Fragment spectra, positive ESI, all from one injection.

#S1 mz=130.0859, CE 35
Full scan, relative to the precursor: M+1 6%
70.0648 100 C4H8N+ (C2H4O2 lost)
88.1116 5
130.0857 10 C6H12NO2+ precursor
Composition C6H12NO2+; not identified further. (p = 0.99). Retention 244 s.
Chance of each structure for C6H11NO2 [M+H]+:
- 0.14 O=C(O)CC1CCCN1
- 0.06 Methyl D-prolinate, COC(=O)C1CCCN1
- 0.80 none of these

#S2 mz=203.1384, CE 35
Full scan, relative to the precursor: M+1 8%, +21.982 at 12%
55.0176 13 C3H3O+
55.0539 46 C4H7+
56.9070 10
57.0695 12 C4H9+
60.0440 12 C2H6NO+
61.0393 43
63.9015 10
68.0492 17 C4H6N+
72.0441 10 C3H6NO+
79.0539 22 C6H7+
81.0695 19 C6H9+
83.0487 40 C5H7O+
85.0392 39 C3H5N2O+
86.0959 11 C5H12N+
89.0340 41 C2H5N2O2+
107.0850 32 C8H11+ (CH8N2O3 lost)
112.0393 10
114.1272 13 C7H16N+ (C2H3NO3 lost)
124.1116 19 C8H14N+ (CH5NO3 lost)
125.0955 41 C8H13O+ (CH6N2O2 lost)
142.1220 100 C8H16NO+ (CH3NO2 lost)
160.0328 10
188.9361 10
196.8824 11
203.1382 38 C9H19N2O3+ precursor
Ion C9H19N2O3+, likely [M+H]+ of C9H18N2O3; structure open. (p = 0.88). Retention 245 s.

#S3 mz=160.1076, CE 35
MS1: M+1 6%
59.0488 58 C3H7O+
69.0331 4 C4H5O+ (C2H9N3O lost)
86.0596 14 C4H8NO+ (C2H6N2O lost)
101.0592 100 C5H9O2+ (CH5N3 lost)
118.0857 6 C5H12NO2+ (CH2N2 lost)
128.0813 4
160.1074 35 C6H14N3O2+ precursor
Ion C6H14N3O2+, likely [M+H]+ of C6H13N3O2; structure open. Likely class: Carboxylic acids and derivatives. (p = 1.00). Retention 246 s.
Chance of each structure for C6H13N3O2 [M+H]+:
- 0.49 Guanidinobutyric acid methyl ester, COC(=O)CCCNC(=N)N
- 0.51 none of these

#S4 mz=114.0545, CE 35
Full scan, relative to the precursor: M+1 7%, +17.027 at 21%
55.0176 9 C3H3O+ (C2H5NO lost)
79.0539 4
86.0596 100 C4H8NO+ (CO lost)
106.9237 2
114.0545 5 C5H8NO2+ precursor
Composition C5H8NO2+; not identified further. (p = 1.00). Retention 246 s.
Chance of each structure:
- 0.22 5-aminolevulinic acid, NCC(=O)CCC(=O)O as [M+H-H2O]+
- 0.08 N=C1CCCC(=O)O1 as [M+H]+ (in silico)
- 0.07 Glutarimide, O=C1CCCC(=O)N1 as [M+H]+
- 0.63 none of these

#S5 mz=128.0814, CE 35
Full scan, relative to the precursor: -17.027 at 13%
51.0052 6
55.0539 8 C4H7+ (CH3N3O lost)
69.0330 15 C4H5O+ (CH5N3 lost)
86.0596 100 C4H8NO+ (CH2N2 lost)
111.0548 12 C5H7N2O+ (NH3 lost)
128.0812 35 C5H10N3O+ precursor
Composition C5H10N3O+; not identified further. (p = 1.00). Retention 247 s.

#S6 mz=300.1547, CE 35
59.9107 18
70.0648 54 C4H8N+
89.0592 100 C4H9O2+
110.0885 16
116.0701 94 C5H10NO2+
127.0861 16 C6H11N2O+
133.0854 54 C6H13O3+
173.0914 78 C7H13N2O3+
177.1116 19 C8H17O4+
221.9924 16
266.2241 20
277.1266 18
282.1441 42 C13H20N3O4+ (H2O lost)
283.1737 65
Ion C13H22N3O5+, likely [M+H]+ of C13H21N3O5; structure open. Likely class: Carboxylic acids and derivatives. (p = 0.94). Retention 250 s.
Chance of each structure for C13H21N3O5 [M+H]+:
- 0.17 CC(C)C(NC=O)C(=O)NCC(=O)N1CCCC1C(=O)O (in silico)
- 0.83 none of these

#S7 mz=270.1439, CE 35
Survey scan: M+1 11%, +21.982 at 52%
68.0491 41 C4H6N+
72.0804 88 C4H10N+
78.0391 10
86.0596 80 C4H8NO+
114.0544 89 C5H8NO2+
129.1017 33 C6H13N2O+
133.9971 11
142.0491 24 C6H8NO3+
181.0599 37 C8H9N2O3+ (C4H11NO lost)
242.1480 13 C11H20N3O3+ (CO lost)
252.1335 100 C12H18N3O3+ (H2O lost)
270.1439 21 C12H20N3O4+ precursor
Ion C12H20N3O4+, likely [M+H]+ of C12H19N3O4; structure open. Likely class: Carboxylic acids and derivatives. (p = 0.98). Retention 252 s.

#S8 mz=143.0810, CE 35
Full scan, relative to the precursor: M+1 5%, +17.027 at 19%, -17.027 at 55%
55.0288 7 C2H3N2+ (C4H8O2 lost)
55.0539 4 C4H7+ (C2H4N2O2 lost)
70.0648 2
72.0804 56 C4H10N+ (C2HNO2 lost)
97.0755 13 C5H9N2+ (CH2O2 lost)
99.0914 1
143.0809 100 C6H11N2O2+ precursor
Composition C6H11N2O2+; not identified further. Likely class: Carboxylic acids and derivatives. (p = 1.00). Retention 256 s.

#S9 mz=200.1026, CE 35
57.0696 10 C4H9+
66.9776 3
70.0647 100 C4H8N+
71.0850 4
76.9463 3
85.1005 3
98.0598 3
99.9498 3
115.0861 6 C5H11N2O+ (C3H3NO2 lost)
127.0858 5 C6H11N2O+ (C2H3NO2 lost)
155.0810 3
Ion C8H14N3O3+, likely [M+H]+ of C8H13N3O3; structure open. Likely class: Carboxylic acids and derivatives. (p = 0.96). Retention 267 s.
Chance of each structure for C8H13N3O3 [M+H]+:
- 0.42 1-(2-formamidoacetyl)pyrrolidine-2-carboxamide, NC(=O)C1CCCN1C(=O)CNC=O
- 0.58 none of these

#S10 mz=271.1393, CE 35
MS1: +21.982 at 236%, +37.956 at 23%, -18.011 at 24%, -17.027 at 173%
58.0213 5
70.0647 26 C4H8N+
98.0595 100 C5H8NO+
126.0543 53 C6H8NO2+
136.0618 6
169.0964 31 C8H13N2O2+
177.7840 7
197.0912 32 C9H13N2O3+ (C2H6N2O lost)
207.8784 5
Ion C11H19N4O4+, likely [M+H]+ of C11H18N4O4; structure open. Likely class: Carboxylic acids and derivatives. (p = 0.98). Retention 270 s.
Chance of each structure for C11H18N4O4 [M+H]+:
- 0.15 CC(NC(=O)C1CCCN1C=O)C(=O)NCC(N)=O (in silico)
- 0.85 none of these

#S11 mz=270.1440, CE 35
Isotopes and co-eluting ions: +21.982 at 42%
61.0437 4
70.0647 100 C4H8N+
85.9419 4
91.9068 4
103.1404 4
155.0808 13 C7H11N2O2+
174.1358 5
183.0756 44 C8H11N2O3+ (C4H9NO lost)
Ion C12H20N3O4+, likely [M+H]+ of C12H19N3O4; structure open. Likely class: Carboxylic acids and derivatives. (p = 0.97). Retention 287 s.

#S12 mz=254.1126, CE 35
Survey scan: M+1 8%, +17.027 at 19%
70.0647 100 C4H8N+
76.9294 3
87.0437 3
155.0808 7 C7H11N2O2+ (C4H5NO2 lost)
183.0757 16 C8H11N2O3+ (C3H5NO lost)
215.9931 3
239.2494 3
Composition C11H16N3O4+; not identified further. Likely class: Carboxylic acids and derivatives. (p = 0.99). Retention 288 s.

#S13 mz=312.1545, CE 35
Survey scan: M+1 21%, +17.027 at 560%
60.0441 49 C2H6NO+
84.0440 60 C4H6NO+
86.0960 100 C5H12N+
88.0389 49 C3H6NO2+
136.8179 26
136.9060 31
197.1280 41 C10H17N2O2+
Composition C14H22N3O5+; not identified further. (p = 1.00). Retention 292 s.

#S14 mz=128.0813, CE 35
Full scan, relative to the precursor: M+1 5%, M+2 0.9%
56.0492 3
69.0331 14 C4H5O+ (CH5N3 lost)
83.0599 4
86.0596 100 C4H8NO+ (CH2N2 lost)
111.0547 12 C5H7N2O+ (NH3 lost)
128.0813 50 C5H10N3O+ precursor
Composition C5H10N3O+; not identified further. (p = 1.00). Retention 292 s.
Chance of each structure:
- 0.07 4-guanidinobutanoic acid, NC(N)=NCCCC(=O)O as [M+H-H2O]+
- 0.04 NC1=NCCCC(=O)N1 as [M+H]+ (in silico)
- 0.89 none of these

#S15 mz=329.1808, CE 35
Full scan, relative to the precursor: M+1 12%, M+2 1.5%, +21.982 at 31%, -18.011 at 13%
59.0602 3
60.0440 100 C2H6NO+
66.8873 2
84.0440 26 C4H6NO+
86.0960 55 C5H12N+
87.0549 8 C3H7N2O+
98.9837 45
105.0653 66 C3H9N2O2+
129.0653 4
141.0654 4 C6H9N2O2+
158.1478 3
171.1985 2
197.1277 33 C10H17N2O2+
199.0174 2
225.1223 10 C11H17N2O3+
268.2626 4
311.1698 7 C14H23N4O4+ (H2O lost)
312.1543 10 C14H22N3O5+ (NH3 lost)
Ion C14H25N4O5+, likely [M+H]+ of C14H24N4O5; structure open. (p = 0.96). Retention 293 s.
Chance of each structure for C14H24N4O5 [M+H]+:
- 0.15 CC(C)CC(NC(=O)C1CCC(=O)N1)C(=O)NC(CO)C(N)=O (in silico)
- 0.85 none of these

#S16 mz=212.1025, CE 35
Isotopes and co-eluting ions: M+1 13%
70.0647 100 C4H8N+
98.0595 69 C5H8NO+
122.0820 13
147.1482 12
197.1315 32
212.1011 16 C9H14N3O3+ precursor
Composition C9H14N3O3+; not identified further. (p = 1.00). Retention 296 s.

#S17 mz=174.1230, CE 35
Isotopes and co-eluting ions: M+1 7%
57.0443 44 C2H5N2+
69.0331 5 C4H5O+
71.0599 69 C3H7N2+
86.0596 7 C4H8NO+ (C3H8N2O lost)
87.0435 56 C4H7O2+ (C3H9N3 lost)
88.0867 4 C3H10N3+ (C4H6O2 lost)
97.0755 7 C5H9N2+ (C2H7NO2 lost)
104.0700 11 C4H10NO2+ (C3H6N2 lost)
114.1271 7
116.0907 4
125.0703 8 C6H9N2O+ (CH7NO lost)
143.0807 7 C6H11N2O2+ (CH5N lost)
158.8271 3
174.1229 100 C7H16N3O2+ precursor
Ion C7H16N3O2+, likely [M+H]+ of C7H15N3O2; structure open. Likely class: Carboxylic acids and derivatives. (p = 0.98). Retention 298 s.
Chance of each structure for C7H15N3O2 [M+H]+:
- 0.21 CN=C(NC)NCCCC(=O)O (in silico)
- 0.79 none of these

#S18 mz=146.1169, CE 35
56.0492 23 C3H6N+ (C4H10O2 lost)
62.9288 37
70.0647 51 C4H8N+ (C3H8O2 lost)
74.0597 46 C3H8NO+ (C4H8O lost)
78.8776 17
86.0596 59 C4H8NO+ (C3H8O lost)
86.0791 37
87.0630 92
88.0753 100 C4H10NO+ (C3H6O lost)
122.9690 24
146.1169 20 C7H16NO2+ precursor
Composition C7H16NO2+; not identified further. (p = 0.91). Retention 305 s.

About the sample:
Source: Homo sapiens
Mass spectrometer: Obitrap ID-X Tribrid
Time: 872 days post-mortem
Method: HILIC, positive ESI, metabolomics
Material: tibial bone
Clinical group: deceased body donor
Decomposition stage: Skeletonised
Dataset: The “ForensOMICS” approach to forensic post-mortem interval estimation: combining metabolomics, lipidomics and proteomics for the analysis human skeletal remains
